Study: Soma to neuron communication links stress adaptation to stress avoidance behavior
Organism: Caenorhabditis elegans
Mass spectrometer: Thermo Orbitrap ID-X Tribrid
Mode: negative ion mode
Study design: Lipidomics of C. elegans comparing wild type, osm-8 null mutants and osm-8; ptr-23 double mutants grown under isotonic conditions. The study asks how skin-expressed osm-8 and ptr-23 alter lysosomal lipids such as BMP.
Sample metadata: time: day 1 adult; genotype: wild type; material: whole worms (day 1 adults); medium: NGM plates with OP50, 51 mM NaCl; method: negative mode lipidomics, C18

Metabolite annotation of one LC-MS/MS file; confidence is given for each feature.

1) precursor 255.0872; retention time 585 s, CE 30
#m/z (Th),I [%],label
57.0353,71,C3H5O-
87.0084,100,C3H3O3-
The ion is C12H15O6-. Estimated probability 0.98.

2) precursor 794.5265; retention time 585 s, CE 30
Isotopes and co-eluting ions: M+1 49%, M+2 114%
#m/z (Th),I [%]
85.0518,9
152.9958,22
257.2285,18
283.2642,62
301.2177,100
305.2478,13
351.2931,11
Unknown.

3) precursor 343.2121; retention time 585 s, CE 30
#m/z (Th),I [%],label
59.0139,100,C2H3O2-
87.0092,35,C3H3O3-
172.8632,25,
188.8654,25,
The ion is C18H31O6-. Estimated probability 0.95.

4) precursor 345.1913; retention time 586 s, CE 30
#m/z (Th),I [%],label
59.0140,100,C2H3O2-
71.9880,14,
87.0089,27,C3H3O3-
94.0912,14,
96.0908,14,
113.0611,18,C6H9O2-
235.2255,13,
303.9920,14,
The ion is C17H29O7-. Estimated probability 0.97.

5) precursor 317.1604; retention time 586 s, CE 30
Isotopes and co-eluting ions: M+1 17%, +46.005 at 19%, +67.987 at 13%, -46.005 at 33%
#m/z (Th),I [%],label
57.0347,27,C3H5O-
59.0138,100,C2H3O2-
87.0087,52,C3H3O3-
99.0452,69,C5H7O2-
127.0406,22,C6H7O3-
172.0802,22,
257.1394,37,C13H21O5- loss of C2H4O2
317.1600,50,precursor
The ion is C15H25O7-. Estimated probability 0.92.

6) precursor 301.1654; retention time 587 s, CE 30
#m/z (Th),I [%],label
59.0139,100,C2H3O2-
87.0086,46,C3H3O3-
99.0452,35,C5H7O2-
261.1976,27,
261.2360,27,
298.8621,24,
The ion is C15H25O6-. Estimated probability 0.99.

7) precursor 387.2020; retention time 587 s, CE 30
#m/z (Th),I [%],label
59.0137,100,C2H3O2-
84.0293,21,
87.0087,21,C3H3O3-
99.0450,26,C5H7O2-
136.0546,19,
143.0715,23,C7H11O3-
243.9864,18,
387.2053,24,precursor
The ion is C19H31O8-. Estimated probability 0.99.

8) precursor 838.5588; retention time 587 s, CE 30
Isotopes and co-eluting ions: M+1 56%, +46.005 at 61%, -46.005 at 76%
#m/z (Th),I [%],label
112.1362,22,
255.2332,23,C16H31O2-
267.2333,48,C17H31O2-
301.2174,39,C20H29O2-
303.2336,100,C20H31O2-
778.5298,25,
The ion is C46H81NO10P-. Estimated probability 0.93.

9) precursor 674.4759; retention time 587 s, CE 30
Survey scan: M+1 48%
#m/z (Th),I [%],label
140.0120,6,C2H7NO4P-
196.0393,4,
213.1861,3,
226.0994,3,
227.2023,10,C14H27O2-
241.2170,57,C15H29O2-
253.2172,100,C16H29O2-
253.2496,5,
254.2205,4,
267.2330,26,C17H31O2-
281.2520,5,
438.2641,5,
674.4747,10,precursor
PE 15:0_16:1, C36H70NO8P, [M-H]-; phosphatidylethanolamine by its class-specific fragments.

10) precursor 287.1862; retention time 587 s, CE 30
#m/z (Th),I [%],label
57.0346,5,C3H5O-
59.0138,100,C2H3O2-
135.1406,4,
200.8287,3,
203.9746,8,
227.9733,15,
228.9800,4,
The ion is C15H27O5-. Another ion of the same compound would help confirm this. Estimated probability 0.91.

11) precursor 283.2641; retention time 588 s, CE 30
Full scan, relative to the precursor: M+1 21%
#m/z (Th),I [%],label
57.0346,1,C3H5O-
83.0501,1,C5H7O-
99.0448,1,C5H7O2-
239.1654,1,
239.2016,1,C15H27O2- loss of C3H8
283.2642,100,precursor
The ion is C18H35O2-. Class: Fatty Acyls. Possibly formed in the source. Estimated probability 1.00.

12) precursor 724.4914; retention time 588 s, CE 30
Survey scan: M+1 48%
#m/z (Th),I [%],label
140.0120,6,C2H7NO4P-
196.0389,5,C5H11NO5P-
241.2172,18,C15H29O2-
263.2021,22,C17H27O2-
267.2327,50,C17H31O2-
269.2491,6,C17H33O2-
275.2037,8,
277.2171,100,C18H29O2-
278.2213,5,
281.2498,12,
303.2340,33,
305.2494,6,C20H33O2-
464.2802,6,
724.4941,15,precursor
Fragments are those of a phosphatidylethanolamine. Mass fits PE 35:4, C40H72NO8P, as [M-H]-.

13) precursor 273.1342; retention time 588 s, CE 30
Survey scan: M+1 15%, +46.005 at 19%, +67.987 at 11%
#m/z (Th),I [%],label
57.0347,29,C3H5O-
59.0138,100,C2H3O2-
87.0089,44,C3H3O3-
102.0308,17,
137.0060,19,
213.0783,65,
273.1352,89,precursor
The ion is C13H21O6-. Estimated probability 1.00.

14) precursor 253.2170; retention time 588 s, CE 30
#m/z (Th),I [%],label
87.9499,8,
128.9920,10,
203.9816,10,
209.1548,71,C13H21O2- loss of C3H8
253.2169,100,precursor
The ion is C16H29O2-. Possibly formed in the source. Estimated probability 1.00.

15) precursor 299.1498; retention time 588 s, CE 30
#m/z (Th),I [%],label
59.0140,83,C2H3O2-
97.0656,59,C6H9O-
299.1508,100,precursor
The ion is C15H23O6-. Another ion of the same compound would help confirm this. Estimated probability 0.96.

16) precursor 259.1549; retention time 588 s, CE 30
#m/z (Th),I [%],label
57.0347,18,C3H5O-
59.0140,54,C2H3O2-
73.0295,17,C3H5O2-
87.0084,100,C3H3O3-
99.0452,21,C5H7O2-
114.8604,14,
143.0715,22,C7H11O3-
153.0925,15,C9H13O2-
199.1341,13,C11H19O3- loss of C2H4O2
259.1565,46,precursor
The ion is C13H23O5-. Estimated probability 0.99.

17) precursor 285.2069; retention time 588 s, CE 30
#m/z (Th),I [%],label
59.0140,70,C2H3O2-
123.9908,19,
202.1131,21,
225.0188,28,
267.1968,27,C16H27O3- loss of H2O
285.2076,100,precursor
The ion is C16H29O4-. Estimated probability 0.99.

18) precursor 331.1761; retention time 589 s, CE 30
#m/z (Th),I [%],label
59.0138,100,C2H3O2-
87.0087,12,C3H3O3-
149.8253,8,
169.9650,8,
271.1192,16,C13H19O6- loss of C3H8O
331.1757,14,precursor
The ion is C16H27O7-. Estimated probability 0.98.

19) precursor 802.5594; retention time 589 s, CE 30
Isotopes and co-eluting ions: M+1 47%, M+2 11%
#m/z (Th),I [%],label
168.0430,4,
224.0693,3,
239.2015,3,
241.2173,35,C15H29O2-
251.2013,2,
253.2172,8,C16H29O2-
267.2329,9,C17H31O2-
269.2487,3,
279.2329,100,C18H31O2-
280.2363,6,
281.2487,7,C18H33O2-
466.2942,5,C22H45NO7P-
728.5236,28,C40H75NO8P- loss of C3H6O2
729.5273,4,
[M+CH3COO]- of PC 15:0_18:2, C41H78NO8P (rule-based lipid annotation).

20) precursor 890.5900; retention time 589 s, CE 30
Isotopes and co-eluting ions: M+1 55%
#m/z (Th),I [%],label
168.0429,8,C4H11NO4P-
224.0694,5,C7H15NO5P-
257.2280,5,C19H29-
259.2429,4,C19H31-
301.2172,30,C20H29O2-
303.2330,56,C20H31O2-
304.2372,3,
305.2485,100,C20H33O2-
306.2509,5,
307.2641,85,C20H35O2-
308.2679,5,
528.3101,5,C27H47NO7P-
816.5545,32,C47H79NO8P- loss of C3H6O2
817.5544,4,
Level 3: PC 40:7 | C48H82NO8P | [M+CH3COO]-.

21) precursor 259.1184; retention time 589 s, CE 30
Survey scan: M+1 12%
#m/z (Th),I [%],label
59.0137,62,C2H3O2-
60.9198,12,
73.0292,15,C3H5O2-
87.0087,66,C3H3O3-
99.0453,15,C5H7O2-
111.0818,15,C7H11O-
113.0606,17,C6H9O2-
125.0074,11,
143.0717,12,C7H11O3-
259.1193,100,precursor
The ion is C12H19O6-. Estimated probability 1.00.

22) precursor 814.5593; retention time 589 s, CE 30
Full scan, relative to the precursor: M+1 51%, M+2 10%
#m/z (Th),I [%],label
255.2323,39,C16H31O2-
265.2170,22,C17H29O2-
267.2339,22,
277.2172,100,C18H29O2-
277.2518,9,
279.2341,8,
305.2501,5,
609.9810,5,
740.5276,31,
phosphatidylcholine; PC 34:3; C42H78NO8P; [M+CH3COO]-.

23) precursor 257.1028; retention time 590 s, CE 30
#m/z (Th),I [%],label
57.0347,66,C3H5O-
79.8776,42,
83.0500,43,C5H7O-
87.0089,56,C3H3O3-
153.0919,60,C9H13O2-
189.0442,44,
257.1036,100,precursor
The ion is C12H17O6-. Estimated probability 0.94.

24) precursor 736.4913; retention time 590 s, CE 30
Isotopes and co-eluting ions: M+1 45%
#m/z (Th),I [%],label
243.2112,18,C18H27-
255.2340,20,
257.2313,8,
269.2485,78,C17H33O2-
281.2480,19,C18H33O2-
282.2522,10,
287.2017,100,C19H27O2-
291.2276,9,
301.2186,33,
303.2337,21,C20H31O2-
304.2366,17,
466.2997,10,
736.4874,17,precursor
Likely formula C41H72NO8P ([M-H]-, ion C41H71NO8P-). Estimated probability 0.93.

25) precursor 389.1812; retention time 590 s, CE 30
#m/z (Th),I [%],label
58.0506,8,
59.0138,100,C2H3O2-
78.8769,7,
311.1899,7,
The ion is C18H29O9-. Estimated probability 0.96.

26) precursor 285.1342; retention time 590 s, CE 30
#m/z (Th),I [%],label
58.0592,29,
59.0138,100,C2H3O2-
87.0087,34,C3H3O3-
The ion is C14H21O6-. Estimated probability 0.92.

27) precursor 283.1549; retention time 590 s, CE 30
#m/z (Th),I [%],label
83.0500,58,C5H7O-
99.0448,100,C5H7O2-
239.1646,70,C14H23O3- loss of CO2
264.2748,47,
283.1573,86,precursor
The ion is C15H23O5-. Estimated probability 0.99.

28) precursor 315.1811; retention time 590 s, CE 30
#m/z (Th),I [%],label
59.0138,100,C2H3O2-
87.0087,29,C3H3O3-
99.0455,16,C5H7O2-
255.1975,16,
315.1825,29,precursor
The ion is C16H27O6-. Estimated probability 0.99.

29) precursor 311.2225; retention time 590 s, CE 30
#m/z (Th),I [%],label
223.1263,47,
223.2068,50,C15H27O- loss of C3H4O3
267.1968,65,C16H27O3- loss of C2H4O
311.2238,100,precursor
The ion is C18H31O4-. Estimated probability 0.91.

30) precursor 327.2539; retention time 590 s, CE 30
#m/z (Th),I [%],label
56.0018,18,
59.0140,60,C2H3O2-
115.9874,18,
309.2417,21,
327.2556,100,precursor
The ion is C19H35O4-. Estimated probability 0.95.

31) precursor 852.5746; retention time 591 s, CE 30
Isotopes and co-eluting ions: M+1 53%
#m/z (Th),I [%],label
168.0433,4,C4H11NO4P-
267.2328,48,C17H31O2-
268.2378,2,
269.2491,2,
275.2017,8,C18H27O2-
281.2483,11,C18H33O2-
289.2170,15,C19H29O2-
291.2331,3,
295.2658,7,
303.2328,100,C20H31O2-
304.2363,6,
492.3103,7,C24H47NO7P-
778.5381,26,C44H77NO8P- loss of C3H6O2
779.5382,5,
Level 3: PC 17:1_20:4 | C45H80NO8P | [M+CH3COO]-. Double-bond positions are not determined.

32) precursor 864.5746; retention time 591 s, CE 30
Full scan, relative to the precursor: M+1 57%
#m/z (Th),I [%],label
168.0425,6,C4H11NO4P-
203.1811,3,
224.0703,4,
257.2276,17,C19H29-
281.2086,2,
281.2487,71,C18H33O2-
282.2535,4,
295.2639,2,
301.2174,100,C20H29O2-
302.2216,6,
506.3252,10,C25H49NO7P-
790.5392,26,C45H77NO8P- loss of C3H6O2
791.5461,4,
phosphatidylcholine; PC 18:1_20:5; C46H80NO8P; [M+CH3COO]-. Chain lengths come from the fragments; sn-positions and double-bond positions are open.

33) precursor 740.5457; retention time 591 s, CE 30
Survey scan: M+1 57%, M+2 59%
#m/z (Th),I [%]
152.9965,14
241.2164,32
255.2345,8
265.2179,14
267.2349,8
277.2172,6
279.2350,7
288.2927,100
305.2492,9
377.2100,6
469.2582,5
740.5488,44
No annotation.
